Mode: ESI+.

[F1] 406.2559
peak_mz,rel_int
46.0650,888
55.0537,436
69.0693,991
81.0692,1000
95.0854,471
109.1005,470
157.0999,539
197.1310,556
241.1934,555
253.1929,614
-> Peaks explained: 253.1929 C19H25+, 241.1934 C18H25+, 197.1310 C15H17+, 81.0692 C6H9+, 69.0693 C5H9+, 46.0650 C2H8N+. C23H36NO5+; most likely C23H35NO5 as [M+H]+. No structure assigned. Confidence 0.76. RT = 9.3 min

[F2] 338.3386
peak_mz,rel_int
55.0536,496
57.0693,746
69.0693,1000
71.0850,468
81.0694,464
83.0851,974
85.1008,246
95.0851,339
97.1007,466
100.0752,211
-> Peaks explained: 83.0851 C6H11+, 69.0693 C5H9+, 57.0693 C4H9+. FA 22:1 amide, C22H43NO, [M+H]+ (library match). The chain is known only by its carbons and double bonds. RT = 11.0 min

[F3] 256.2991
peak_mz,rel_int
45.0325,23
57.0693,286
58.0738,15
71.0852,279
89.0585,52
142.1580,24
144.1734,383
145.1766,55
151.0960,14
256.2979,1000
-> Assigned ions: 144.1734 C9H22N+, 142.1580 C9H20N+, 71.0852 C5H11+, 57.0693 C4H9+. The ion is C17H38N+. Likely class: Organonitrogen compounds. Confidence 1.00. RT = 12.4 min

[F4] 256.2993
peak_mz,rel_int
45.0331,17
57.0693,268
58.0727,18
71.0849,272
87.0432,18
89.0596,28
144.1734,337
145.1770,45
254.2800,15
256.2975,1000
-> Fragments: 144.1734 C9H22N+, 71.0849 C5H11+, 57.0693 C4H9+. The ion is C17H38N+. Likely class: Organonitrogen compounds. Confidence 1.00. RT = 14.0 min

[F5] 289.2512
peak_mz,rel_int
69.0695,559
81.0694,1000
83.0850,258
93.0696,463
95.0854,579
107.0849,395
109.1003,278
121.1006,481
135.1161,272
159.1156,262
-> Peaks explained: 121.1006 C9H13+, 107.0849 C8H11+, 95.0854 C7H11+, 93.0696 C7H9+, 81.0694 C6H9+, 69.0695 C5H9+. The ion is C20H33O+. Confidence 1.00. RT = 9.4 min

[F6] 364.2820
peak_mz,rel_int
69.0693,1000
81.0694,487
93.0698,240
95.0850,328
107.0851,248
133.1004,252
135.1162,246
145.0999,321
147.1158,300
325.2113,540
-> Main product ions: 147.1158 C11H15+, 145.0999 C11H13+, 133.1004 C10H13+, 95.0850 C7H11+, 81.0694 C6H9+, 69.0693 C5H9+. C22H38NO3+; most likely C22H34O3 as [M+NH4]+. No structure assigned. Confidence 0.97. RT = 10.3 min

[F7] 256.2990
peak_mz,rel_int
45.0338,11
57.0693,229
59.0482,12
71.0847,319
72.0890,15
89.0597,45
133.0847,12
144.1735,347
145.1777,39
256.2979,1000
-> Main product ions: 144.1735 C9H22N+, 71.0847 C5H11+. The ion is C17H38N+. Confidence 1.00. RT = 13.3 min

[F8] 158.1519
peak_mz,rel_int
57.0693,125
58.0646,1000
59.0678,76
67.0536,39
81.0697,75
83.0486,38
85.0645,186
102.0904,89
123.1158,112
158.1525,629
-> Assigned ions: 85.0645 C5H9O+, 58.0646 C3H8N+. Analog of 1,2,2,6,6-Pentamethylpiperidin-4-ol (CN1C(C)(C)CC(O)CC1(C)C); mass difference -14.0157, -CH2. Ion C9H20NO+, neutral C9H19NO. Likely change: one CH2 fewer (demethylated form or lower homolog). RT = 14.0 min

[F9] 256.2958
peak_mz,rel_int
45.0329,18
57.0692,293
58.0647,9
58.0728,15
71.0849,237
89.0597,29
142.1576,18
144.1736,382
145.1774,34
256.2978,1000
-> Peaks explained: 144.1736 C9H22N+, 57.0692 C4H9+. The ion is C17H38N+. Confidence 1.00. RT = 14.4 min

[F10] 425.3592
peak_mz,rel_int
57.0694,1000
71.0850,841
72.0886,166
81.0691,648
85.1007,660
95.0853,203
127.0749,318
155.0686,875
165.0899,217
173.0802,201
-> C26H49O4+; most likely C26H48O4 as [M+H]+. No structure assigned. Confidence 0.91. RT = 11.7 min.
Chance of each structure for C26H48O4 [M+H]+: 39% DINCH, CC(C)CCCCCCOC(=O)C1CCCCC1C(=O)OCCCCCCC(C)C; 10% CC(C)CCCCCCCCCCCCCCCOC(=O)C1CCCCC1C(=O)O; 51% other

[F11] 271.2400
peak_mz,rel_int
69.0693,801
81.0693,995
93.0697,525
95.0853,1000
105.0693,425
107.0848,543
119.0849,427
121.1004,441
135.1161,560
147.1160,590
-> Fragments: 95.0853 C7H11+, 81.0693 C6H9+. The ion is C20H31+. Confidence 1.00. RT = 10.5 min

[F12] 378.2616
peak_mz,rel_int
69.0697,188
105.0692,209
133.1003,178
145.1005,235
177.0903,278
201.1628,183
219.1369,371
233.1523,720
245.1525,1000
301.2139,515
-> Assigned ions: 301.2139 C20H29O2+, 245.1525 C16H21O2+, 233.1523 C15H21O2+, 219.1369 C14H19O2+. C22H36NO4+; most likely C22H32O4 as [M+NH4]+. No structure assigned. Confidence 0.98. RT = 9.8 min

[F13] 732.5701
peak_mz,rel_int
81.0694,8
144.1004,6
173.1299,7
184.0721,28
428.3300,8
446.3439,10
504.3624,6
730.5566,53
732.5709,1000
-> No confident match or formula. RT = 10.4 min

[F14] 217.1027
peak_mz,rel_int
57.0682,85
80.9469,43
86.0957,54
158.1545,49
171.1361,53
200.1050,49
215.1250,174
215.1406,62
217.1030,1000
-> No annotation. RT = 13.3 min

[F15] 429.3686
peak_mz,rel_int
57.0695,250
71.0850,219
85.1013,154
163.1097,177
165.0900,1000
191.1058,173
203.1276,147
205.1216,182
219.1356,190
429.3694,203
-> Main product ions: 219.1356 C14H19O2+, 165.0900 C10H13O2+, 71.0850 C5H11+, 57.0695 C4H9+. The ion is C29H49O2+. Confidence 0.99. RT = 11.6 min.
Chance of each structure: 12% Cc1c(C)c2c(c(C)c1O)C=CC(C)(CCCC(C)CCCC(C)CCCC(C)C)O2 as [M+H]+; 9% Tocopherylquinone, CC1=C(C)C(=O)C(CCC(C)(O)CCCC(C)CCCC(C)CCCC(C)C)=C(C)C1=O as [M+H-H2O]+; 4% Cc1c(C)c2c(c(C)c1O)CCC(C)(CCCC(C)CCCC(C)CCCC(C)(C)O)O2 as [M+H-H2O]+; 3% 13-hydroxy-alpha-tocopherol, Cc1c(C)c2c(c(C)c1O)CCC(C)(CCCC(C)CCCC(C)CCCC(C)CO)O2 as [M+H-H2O]+; 72% other

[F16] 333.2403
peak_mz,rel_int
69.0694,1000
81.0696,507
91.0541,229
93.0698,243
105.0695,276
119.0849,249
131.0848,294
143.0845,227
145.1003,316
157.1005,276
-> Fragment formulas: 81.0696 C6H9+, 69.0694 C5H9+. The ion is C21H33O3+. Confidence 1.00. RT = 9.5 min

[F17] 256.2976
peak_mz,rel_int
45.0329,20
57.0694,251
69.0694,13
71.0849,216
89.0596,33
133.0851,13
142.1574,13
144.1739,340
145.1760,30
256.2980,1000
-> Assigned ions: 144.1739 C9H22N+, 71.0849 C5H11+, 57.0694 C4H9+. The ion is C17H38N+. Confidence 1.00. RT = 13.0 min

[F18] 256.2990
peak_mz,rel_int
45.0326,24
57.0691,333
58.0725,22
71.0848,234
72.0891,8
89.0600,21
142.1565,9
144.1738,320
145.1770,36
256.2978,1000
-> Peaks explained: 144.1738 C9H22N+, 71.0848 C5H11+, 57.0691 C4H9+. The ion is C17H38N+. Confidence 1.00. RT = 13.8 min

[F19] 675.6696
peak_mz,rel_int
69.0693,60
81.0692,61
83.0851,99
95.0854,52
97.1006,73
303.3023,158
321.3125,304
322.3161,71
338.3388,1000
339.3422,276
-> Fragment formulas: 338.3388 C22H44NO+, 321.3125 C22H41O+, 303.3023 C22H39+, 97.1006 C7H13+, 83.0851 C6H11+, 81.0692 C6H9+. The ion is C44H87N2O2+. Confidence 0.99. RT = 11.1 min

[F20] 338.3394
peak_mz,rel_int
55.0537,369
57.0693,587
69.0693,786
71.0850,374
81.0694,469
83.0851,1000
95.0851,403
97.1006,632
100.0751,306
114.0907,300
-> Peaks explained: 83.0851 C6H11+, 69.0693 C5H9+. FA 22:1 amide, C22H43NO, [M+H]+ (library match). RT = 11.0 min

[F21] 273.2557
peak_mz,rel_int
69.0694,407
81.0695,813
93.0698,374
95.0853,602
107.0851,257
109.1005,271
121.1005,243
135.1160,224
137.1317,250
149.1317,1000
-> Main product ions: 149.1317 C11H17+, 109.1005 C8H13+, 95.0853 C7H11+, 93.0698 C7H9+, 81.0695 C6H9+, 69.0694 C5H9+. The ion is C20H33+. Confidence 1.00. RT = 10.3 min

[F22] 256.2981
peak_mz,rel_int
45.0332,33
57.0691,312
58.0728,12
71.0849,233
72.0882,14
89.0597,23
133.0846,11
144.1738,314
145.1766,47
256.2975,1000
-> Assigned ions: 144.1738 C9H22N+, 57.0691 C4H9+. The ion is C17H38N+. Confidence 1.00. RT = 13.9 min

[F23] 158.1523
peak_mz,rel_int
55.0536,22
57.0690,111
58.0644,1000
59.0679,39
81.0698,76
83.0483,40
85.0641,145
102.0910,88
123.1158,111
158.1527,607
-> Peaks explained: 85.0641 C5H9O+, 58.0644 C3H8N+. Level 3: related to the [M+H]+ ion of 1,2,2,6,6-Pentamethylpiperidin-4-ol, CN1C(C)(C)CC(O)CC1(C)C, with -CH2 (-14.0157 Da). That gives C9H19NO ([M+H]+). Reads as one CH2 fewer (demethylated form or lower homolog). RT = 14.1 min

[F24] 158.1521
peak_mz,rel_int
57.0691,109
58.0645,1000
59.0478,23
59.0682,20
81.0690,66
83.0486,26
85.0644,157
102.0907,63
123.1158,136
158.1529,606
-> Peaks explained: 85.0644 C5H9O+, 81.0690 C6H9+, 58.0645 C3H8N+, 57.0691 C4H9+. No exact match. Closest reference: 1,2,2,6,6-Pentamethylpiperidin-4-ol, CN1C(C)(C)CC(O)CC1(C)C ([M+H]+ 172.1696), shifted by -14.0157 (-CH2). Formula C9H19NO, [M+H]+. Probably one CH2 fewer (demethylated form or lower homolog); the site is not known. RT = 15.6 min

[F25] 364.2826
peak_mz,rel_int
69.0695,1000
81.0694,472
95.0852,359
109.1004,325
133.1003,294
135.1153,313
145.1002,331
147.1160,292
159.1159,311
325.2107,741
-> Assigned ions: 95.0852 C7H11+, 81.0694 C6H9+, 69.0695 C5H9+. C22H38NO3+; most likely C22H34O3 as [M+NH4]+. No structure assigned. Confidence 0.97. RT = 10.3 min

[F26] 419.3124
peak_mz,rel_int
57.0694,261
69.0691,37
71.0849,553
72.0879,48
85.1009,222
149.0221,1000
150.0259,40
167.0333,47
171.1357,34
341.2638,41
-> Peaks explained: 149.0221 C8H5O3+, 71.0849 C5H11+, 57.0694 C4H9+. Level 4: C26H42O4 | [M+H]+. RT = 11.4 min

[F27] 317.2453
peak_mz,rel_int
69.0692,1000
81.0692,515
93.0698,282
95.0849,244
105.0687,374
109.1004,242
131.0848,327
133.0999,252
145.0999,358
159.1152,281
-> Peaks explained: 145.0999 C11H13+, 131.0848 C10H11+, 105.0687 C8H9+, 93.0698 C7H9+, 81.0692 C6H9+, 69.0692 C5H9+. The ion is C21H33O2+. Confidence 1.00. RT = 10.5 min

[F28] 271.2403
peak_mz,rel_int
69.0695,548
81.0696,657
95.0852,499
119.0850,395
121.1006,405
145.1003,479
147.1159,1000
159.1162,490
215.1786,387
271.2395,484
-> Fragments: 147.1159 C11H15+, 81.0696 C6H9+, 69.0695 C5H9+. The ion is C20H31+. Confidence 1.00. RT = 9.4 min

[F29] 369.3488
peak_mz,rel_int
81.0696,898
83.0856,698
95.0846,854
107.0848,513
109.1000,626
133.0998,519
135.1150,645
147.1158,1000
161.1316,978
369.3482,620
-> Peaks explained: 161.1316 C12H17+, 147.1158 C11H15+, 95.0846 C7H11+, 81.0696 C6H9+. The ion is C27H45+. Likely class: Steroids and steroid derivatives. Confidence 1.00. RT = 11.7 min

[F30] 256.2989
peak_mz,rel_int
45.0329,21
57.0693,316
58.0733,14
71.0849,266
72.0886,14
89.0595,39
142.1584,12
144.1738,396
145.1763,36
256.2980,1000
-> Fragments: 144.1738 C9H22N+, 71.0849 C5H11+, 57.0693 C4H9+. The ion is C17H38N+. Confidence 1.00. RT = 14.1 min

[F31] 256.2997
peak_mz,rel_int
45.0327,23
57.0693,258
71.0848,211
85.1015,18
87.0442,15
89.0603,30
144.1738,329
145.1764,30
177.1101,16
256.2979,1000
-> Fragment formulas: 144.1738 C9H22N+, 71.0848 C5H11+, 57.0693 C4H9+. The ion is C17H38N+. Confidence 1.00. RT = 12.4 min

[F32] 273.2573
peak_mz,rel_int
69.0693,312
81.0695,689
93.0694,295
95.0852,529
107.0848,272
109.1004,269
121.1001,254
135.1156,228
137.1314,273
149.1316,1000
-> Fragment formulas: 149.1316 C11H17+, 95.0852 C7H11+, 81.0695 C6H9+, 69.0693 C5H9+. The ion is C20H33+. Confidence 1.00. RT = 10.4 min

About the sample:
Organisms in the study include: Taonia atomaria, Dictyota dichotoma, Dictyota spiralis, Padina pavonica
MS platform: HR-LCMS q-Tof
Preparation in this study: Brown algae extracted with methanol, either a 5 s surface dip or a 24 h total extraction; analysed by HR-LC-MS on a q-ToF instrument.
Material: brown alga thallus
Project: 4 seaweed surface and total metabolome Villefranche CMAPO project
